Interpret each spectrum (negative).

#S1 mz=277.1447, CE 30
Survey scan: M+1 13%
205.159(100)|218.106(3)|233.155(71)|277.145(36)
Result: Ion formula C16H21O4-; adduct and structure open. (p = 1.00). Retention time: 1.2 min.
Peak assignments: m/z 205.159 C14H21O- | m/z 233.155 C15H21O2- | m/z 277.145 C16H21O4- precursor

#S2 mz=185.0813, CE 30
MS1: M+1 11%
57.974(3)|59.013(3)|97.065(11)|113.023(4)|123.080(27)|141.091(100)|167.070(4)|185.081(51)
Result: Ion C9H13O4-, likely [M-H]- of C9H14O4; structure open. (p = 0.85). Retention time: 1.2 min.
Peak assignments: m/z 97.065 C6H9O- | m/z 113.023 C5H5O3- | m/z 123.080 C8H11O- | m/z 141.091 C8H13O2- | m/z 185.081 C9H13O4- precursor
Chance of each structure for C9H14O4 [M-H]-: 0.08 1,1-Cyclopentanediacetic acid, O=C(O)CC1(CC(=O)O)CCCC1 | 0.05 Gabapentin Related Compound E, O=C(O)CC1(C(=O)O)CCCCC1 | 0.03 3-(Carboxymethyl)-2,2-dimethylcyclobutanecarboxylic acid, CC1(C)C(CC(=O)O)CC1C(=O)O | 0.84 something else

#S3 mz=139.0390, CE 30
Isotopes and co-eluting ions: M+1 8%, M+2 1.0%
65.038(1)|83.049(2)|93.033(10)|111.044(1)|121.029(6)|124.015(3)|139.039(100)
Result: Ion formula C7H7O3-; adduct and structure open. Class: Phenols. (p = 1.00). Retention time: 1.3 min.
Peak assignments: m/z 65.038 C5H5- | m/z 83.049 C5H7O- | m/z 93.033 C6H5O- | m/z 111.044 C6H7O2- | m/z 121.029 C7H5O2- | m/z 139.039 C7H7O3- precursor

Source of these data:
Organism: Arabidopsis thaliana
MS platform: Thermo Q Exactive HF hybrid Orbitrap
Material: plant tissue
Method: HILIC amide, negative mode
Study: Arabidopsis Nit1 knockout metabolomics
Repository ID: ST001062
